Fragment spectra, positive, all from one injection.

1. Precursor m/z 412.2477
412.248[100] = precursor
100.075[85] = C5H10NO+
144.102[55] = C7H14NO2+
175.112[24] = C12H15O+
184.073[18] = C9H12O4+•
126.091[13] = C7H12NO+
307.169[10] = C21H23O2+
104.107[7] = C5H14NO+
147.117[2]
173.096[2]
Interpretation: Likely formula C25H33NO4 ([M+H]+, ion C25H34NO4+). tR 727 s.

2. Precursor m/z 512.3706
104.107[100] = C5H14NO+
184.073[42] = C5H15NO4P+
86.096[11] = C5H12N+
125.000[9] = C2H6O4P+
181.026[3]
512.370[3] = precursor
60.081[2]
Interpretation: Composition C25H55NO7P+; not identified further. Class: Glycerophospholipids. tR 1085 s.

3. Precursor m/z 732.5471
59.049[100] = C3H7O+
117.091[59] = C6H13O2+
104.107[35]
132.102[11]
184.074[11]
115.075[10] = C6H11O2+
57.033[6] = C3H5O+
99.081[6] = C6H11O+
723.616[6]
358.698[4]
Interpretation: Composition C36H78NO13+; not identified further. Class: Organooxygen compounds. tR 1055 s.

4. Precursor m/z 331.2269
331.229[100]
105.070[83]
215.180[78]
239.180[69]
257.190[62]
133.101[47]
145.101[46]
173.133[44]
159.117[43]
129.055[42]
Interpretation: No confident match or formula. tR 1005 s.

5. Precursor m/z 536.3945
500.374[100] = C31H50NO4+ (2 H2O lost)
518.385[69] = C31H52NO5+ (H2O lost)
482.363[38] = C31H48NO3+ (3 H2O lost)
536.397[24] = precursor
98.096[7] = C6H12N+
500.313[7]
104.107[7] = C5H14NO+
500.282[5]
205.159[4] = C14H21O+
518.320[4]
Interpretation: Composition C31H54NO6+; not identified further. tR 851 s.

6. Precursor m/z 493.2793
91.054[100] = C7H7+
85.028[95] = C4H5O2+
97.028[91] = C5H5O2+
93.070[90] = C7H9+
119.086[80] = C9H11+
91.039[78] = C3H7O3+
79.054[77] = C6H7+
131.086[71] = C10H11+
105.070[68] = C8H9+
81.070[64] = C6H9+
Interpretation: Composition C27H41O8+; not identified further. tR 1001 s.

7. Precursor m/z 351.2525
259.206[100] = C18H27O+ (C3H8O3 lost)
161.133[81] = C12H17+
241.195[47] = C18H25+
147.117[40] = C11H15+
175.148[40] = C13H19+
121.101[35] = C9H13+
149.133[33] = C11H17+
135.117[28] = C10H15+
133.101[27] = C10H13+
163.148[25] = C12H19+
Interpretation: Composition C21H35O4+; not identified further. tR 1028 s.

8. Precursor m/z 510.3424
104.107[100] = C5H14NO+
132.102[26] = C6H14NO2+
86.096[4]
105.110[3]
Interpretation: LDGCC 18:4, CCC=CCC=CCC=CCC=CCCCCC(=O)OCC(O)COC(OCC[N+](C)(C)C)C(=O)[O-] or a close isomer (C28H47NO7, [M+H]+). Class: Fatty Acyls. tR 943 s.
Chance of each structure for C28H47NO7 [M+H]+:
- LDGCC 18:4, CCC=CCC=CCC=CCC=CCCCCC(=O)OCC(O)COC(OCC[N+](C)(C)C)C(=O)[O-], p=39%
- other, p=61%

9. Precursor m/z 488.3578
104.107[100] = C5H14NO+
132.102[32] = C6H14NO2+
488.358[32] = precursor
178.107[9] = C7H16NO4+
86.096[3]
Interpretation: Composition C26H50NO7+; not identified further. tR 972 s.

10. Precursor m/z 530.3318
530.332[100] = precursor
512.322[52] = C27H46NO8+ (H2O lost)
236.149[14] = C10H22NO5+
137.060[7] = C8H9O2+
144.102[7] = C7H14NO2+
295.190[5] = C17H27O4+
100.112[5] = C6H14N+
277.180[4] = C17H25O3+
512.258[4]
182.154[4] = C11H20NO+
Interpretation: Formula only (level 4): C27H47NO9, [M+H]+. tR 652 s.

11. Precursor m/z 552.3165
104.107[100]
132.102[32]
178.107[7] = C7H16NO4+
86.096[4]
60.081[2]
73.028[2]
Interpretation: The ion is best explained as C29H46NO9+. tR 725 s.

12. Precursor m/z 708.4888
89.060[100] = C4H9O2+
233.190[96] = C16H25O+
133.086[65] = C6H13O3+
277.216[63] = C18H29O2+
121.065[38] = C8H9O+
147.081[37] = C10H11O+
184.073[26] = C9H12O4+•
104.107[25]
87.044[24] = C4H7O2+
165.091[23] = C10H13O2+
Interpretation: Composition C36H70NO12+; not identified further. tR 1122 s.

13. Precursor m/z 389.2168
229.143[100] = C12H21O4+
129.055[70] = C6H9O3+
161.081[40] = C7H13O4+
115.075[29] = C6H11O2+
143.070[25] = C7H11O3+
111.044[18] = C6H7O2+
69.070[12] = C5H9+
97.065[5] = C6H9O+
123.080[4] = C8H11O+
83.049[4] = C5H7O+
Interpretation: Likely formula C19H32O8 ([M+H]+, ion C19H33O8+). tR 1025 s.

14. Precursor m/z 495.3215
495.322[100] = precursor
303.207[56] = C18H27N2O2+
477.312[14] = C30H41N2O3+ (H2O lost)
152.107[10] = C9H14NO+
175.112[8] = C12H15O+
285.195[7] = C18H25N2O+
147.119[5]
104.109[5]
134.099[3]
119.088[3]
Interpretation: Composition C30H43N2O4+; not identified further. tR 660 s.

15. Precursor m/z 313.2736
313.274[100] = precursor
71.085[79] = C5H11+
85.101[72] = C6H13+
95.085[70] = C7H11+
57.070[54] = C4H9+
109.101[38] = C8H13+
83.085[34] = C6H11+
81.070[33] = C6H9+
257.248[21] = C16H33O2+ (C3H4O lost)
97.101[21] = C7H13+
Interpretation: Composition C19H37O3+; not identified further. Class: Glycerolipids. tR 1133 s.

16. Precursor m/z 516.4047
498.394[100] = C32H52NO3+ (H2O lost)
454.405[86] = C31H52NO+ (CH2O3 lost)
456.383[30] = C30H50NO2+ (C2H4O2 lost)
152.144[20] = C10H18N+
498.336[10]
182.154[9] = C11H20NO+
167.071[8] = C9H11O3+
480.393[8]
142.087[7]
184.074[6]
Interpretation: Composition C32H54NO4+; not identified further. tR 701 s.

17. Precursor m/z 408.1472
408.147[100] = precursor
390.137[70] = C23H21ClN3O+ (H2O lost)
373.178[62] = C23H23N3O2+•
372.171[50] = C23H22N3O2+ (HCl lost)
354.160[40] = C23H20N3O+ (H3ClO lost)
316.085[25] = C16H15ClN3O2+ (C7H8 lost)
258.056[23]
326.130[20]
302.081[18] = C16H15ClN2O2+•
327.136[12] = C21H17N3O+•
Interpretation: Likely formula C23H22ClN3O2 ([M+H]+, ion C23H23ClN3O2+). tR 1093 s.

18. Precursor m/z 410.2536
132.102[100] = C6H14NO2+
305.175[93] = C18H25O4+
193.050[28] = C10H9O4+
114.091[11] = C6H12NO+
88.076[7] = C4H10NO+
261.148[6] = C16H21O3+
149.023[5] = C8H5O3+
70.065[5] = C4H8N+
Interpretation: Composition C22H36NO6+; not identified further. Class: Benzene and substituted derivatives. tR 778 s.

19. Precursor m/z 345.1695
259.133[100] = C16H19O3+ (C4H6O2 lost)
287.128[90] = C17H19O4+ (C3H6O lost)
285.149[49] = C18H21O3+ (C2H4O2 lost)
345.173[48] = precursor
257.153[35] = C17H21O2+ (C3H4O3 lost)
219.102[34] = C13H15O3+
261.112[33] = C15H17O4+ (C5H8O lost)
303.159[27] = C18H23O4+ (C2H2O lost)
245.117[20] = C15H17O3+
231.138[20] = C15H19O2+
Interpretation: Composition C20H25O5+; not identified further. tR 824 s.

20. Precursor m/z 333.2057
333.207[100] = precursor
273.148[49] = C17H21O3+ (C3H8O lost)
287.203[46]
175.112[41] = C12H15O+
231.137[38] = C15H19O2+
315.161[38]
213.127[38] = C15H17O+
273.186[36]
95.049[35] = C6H7O+
161.096[34] = C11H13O+
Interpretation: Composition C20H29O4+; not identified further. tR 886 s.

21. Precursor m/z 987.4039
281.100[100] = C12H18NaO6+
367.136[89] = C16H24NaO8+
453.173[41] = C20H30NaO10+
195.063[31] = C8H12NaO4+
539.209[17]
299.111[15] = C12H20NaO7+
385.147[13] = C16H26NaO9+
471.183[9] = C20H32NaO11+
213.074[7] = C8H14NaO5+
557.222[6] = C26H37O13+
Interpretation: Likely formula C44H68O23 ([M+Na]+, ion C44H68NaO23+). Class: Carboxylic acids and derivatives. tR 1089 s.
Chance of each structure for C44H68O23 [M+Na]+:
- CC(O)CC(=O)OC(C)CC(=O)OC(C)CC(=O)OC(C)CC(=O)OC(C)CC(=O)OC(C)CC(=O)OC(C)CC(=O)OC(C)CC(=O)OC(C)CC(=O)OC(C)CC(=O)OC(C)CC(=O)O (in silico), p=22%
- other, p=78%

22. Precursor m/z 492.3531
104.107[100] = C5H14NO+
132.102[31] = C6H14NO2+
178.107[9] = C7H16NO4+
86.096[4] = C5H12N+
252.145[3]
Interpretation: Best ion formula, uncertain: C25H50NO8+. tR 898 s.

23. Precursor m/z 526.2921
385.274[100] = C25H37O3+
93.070[88] = C7H9+
91.054[85] = C7H7+
79.054[75] = C6H7+
119.085[70] = C9H11+
105.070[67] = C8H9+
131.086[64] = C10H11+
81.070[62] = C6H9+
67.054[55] = C5H7+
95.085[53] = C7H11+
Interpretation: Lipid: LPE 22:6 (C27H44NO7P, [M+H]+). tR 1062 s.

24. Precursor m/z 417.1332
417.134[100] = precursor
343.060[59] = C21H11O5+ (C4H10O lost)
399.122[44] = C25H19O5+ (H2O lost)
374.115[33] = C23H18O5+•
344.068[33] = C21H12O5+•
342.052[29]
357.076[19] = C22H13O5+ (C3H8O lost)
382.120[17] = C25H18O4+•
371.128[14] = C24H19O4+ (CH2O2 lost)
328.109[14] = C22H16O3+•
Interpretation: Best ion formula, uncertain: C25H21O6+. tR 835 s.

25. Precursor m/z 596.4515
156.102[100] = C8H14NO2+
312.217[67] = C17H30NO4+
560.430[60] = C34H58NO5+ (2 H2O lost)
578.441[38] = C34H60NO6+ (H2O lost)
294.206[38] = C17H28NO3+
542.420[35] = C34H56NO4+ (3 H2O lost)
500.410[18] = C32H54NO3+ (C2H8O4 lost)
284.222[18] = C16H30NO3+
111.080[17] = C7H11O+
266.211[17] = C16H28NO2+
Interpretation: Likely formula C34H61NO7 ([M+H]+, ion C34H62NO7+). tR 925 s.

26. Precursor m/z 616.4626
59.049[100] = C3H7O+
117.091[62] = C6H13O2+
104.107[31]
236.150[9] = C10H22NO5+
132.102[8]
115.076[7] = C6H11O2+
175.133[7] = C9H19O3+
57.033[7] = C3H5O+
97.065[5] = C6H9O+
184.073[4]
Interpretation: Composition C30H66NO11+; not identified further. Class: Organooxygen compounds. tR 931 s.

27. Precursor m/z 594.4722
224.201[100] = C14H26NO+
152.143[94] = C10H18N+
250.216[17] = C16H28NO+
558.453[17] = C35H60NO4+ (2 H2O lost)
576.464[15] = C35H62NO5+ (H2O lost)
252.196[14] = C15H26NO2+
540.439[6] = C35H58NO3+ (3 H2O lost)
104.107[6] = C5H14NO+
140.143[5] = C9H18N+
594.478[4] = precursor
Interpretation: Composition C35H64NO6+; not identified further. tR 898 s.

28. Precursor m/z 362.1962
251.143[100] = C18H19O+
268.170[49] = C18H22NO+ (C2H6O4 lost)
91.054[33] = C7H7+
131.086[29] = C10H11+
223.149[22] = C17H19+
120.081[19] = C8H10N+
155.086[18] = C12H11+
141.070[16] = C11H9+
158.097[16] = C11H12N+
233.133[16] = C18H17+
Interpretation: Composition C20H28NO5+; not identified further. tR 619 s.

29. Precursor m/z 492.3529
104.107[100] = C5H14NO+
492.353[45] = precursor
132.102[27] = C6H14NO2+
86.096[3]
Interpretation: Best ion formula, uncertain: C25H50NO8+. tR 926 s.

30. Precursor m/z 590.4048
104.107[100] = C5H14NO+
206.139[69] = C9H20NO4+
385.273[28] = C25H37O3+
262.165[25] = C12H24NO5+
132.102[23] = C6H14NO2+
93.070[23] = C7H9+
91.054[19] = C7H7+
131.085[17] = C10H11+
79.054[14] = C6H7+
107.085[14] = C8H11+
Interpretation: Composition C34H56NO7+; not identified further. tR 1043 s.

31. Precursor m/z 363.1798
363.182[100] = precursor
299.165[47] = C19H23O3+ (CH2O2 + H2O lost)
345.172[44]
303.158[40] = C18H23O4+ (C2H4O2 lost)
317.176[35]
344.239[33]
257.155[32]
303.130[32]
215.106[31] = C14H15O2+
285.147[30]
Interpretation: Composition C20H27O6+; not identified further. tR 665 s.

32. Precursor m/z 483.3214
483.322[100] = precursor
465.312[18] = C29H41N2O3+ (H2O lost)
466.315[5]
134.097[4] = C9H12N+
455.328[4] = C28H43N2O3+ (CO lost)
437.317[3] = C28H41N2O2+ (CH2O2 lost)
163.112[3] = C11H15O+
152.107[2] = C9H14NO+
456.331[1]
333.218[1] = C19H29N2O3+
Interpretation: Composition C29H43N2O4+; not identified further. tR 618 s.

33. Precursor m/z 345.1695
345.170[100] = precursor
285.149[25] = C18H21O3+ (C2H4O2 lost)
327.159[16] = C20H23O4+ (H2O lost)
299.165[16]
225.129[15]
281.155[15]
239.143[14] = C17H19O+
211.113[14] = C15H15O+
271.134[12] = C17H19O3+ (C3H6O2 lost)
285.108[12]
Interpretation: Composition C20H25O5+; not identified further. tR 722 s.

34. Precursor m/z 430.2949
112.076[100] = C6H10NO+
96.081[71] = C6H10N+
109.065[19] = C7H9O+
95.049[14] = C6H7O+
124.076[13] = C7H10NO+
121.065[11] = C8H9O+
350.248[11] = C24H32NO+ (C2H8O3 lost)
93.070[9] = C7H9+
107.085[9] = C8H11+
109.101[9] = C8H13+
Interpretation: Composition C26H40NO4+; not identified further. tR 691 s.

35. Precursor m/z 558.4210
59.049[100] = C3H7O+
117.091[62] = C6H13O2+
104.107[24]
132.102[11]
175.133[10] = C9H19O3+
73.065[9] = C4H9O+
184.074[6]
389.075[6]
536.370[6]
252.261[6]
Interpretation: Composition C27H60NO10+; not identified further. Class: Organooxygen compounds. tR 855 s.

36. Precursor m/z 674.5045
59.049[100] = C3H7O+
104.107[50]
117.091[50] = C6H13O2+
132.102[14]
115.075[11] = C6H11O2+
175.133[7] = C9H19O3+
508.336[6]
522.326[6]
57.033[5] = C3H5O+
192.083[4]
Interpretation: Composition C33H72NO12+; not identified further. Class: Organooxygen compounds. tR 994 s.

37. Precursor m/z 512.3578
104.107[100] = C5H14NO+
132.102[27] = C6H14NO2+
86.096[3]
Interpretation: Precursor ion composition C28H50NO7+; no structure assigned. tR 991 s.

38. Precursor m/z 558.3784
558.380[100] = precursor
148.112[76] = C10H14N+
150.128[11] = C10H16N+
149.116[6]
540.369[5] = C33H50NO5+ (H2O lost)
166.123[5] = C10H16NO+
146.097[3]
114.055[2]
430.296[2]
541.386[2]
Interpretation: Best ion formula, uncertain: C33H52NO6+. This ion alone may not settle the call. tR 604 s.

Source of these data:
Source given for the study: environmental samples
Instrument: Q Exactive
Preparation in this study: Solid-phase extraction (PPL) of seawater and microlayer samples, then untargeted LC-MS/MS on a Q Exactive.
Extract: solid-phase extraction (PPL)
Setting: seaspray mesocosm
Material: total organic matter
Title: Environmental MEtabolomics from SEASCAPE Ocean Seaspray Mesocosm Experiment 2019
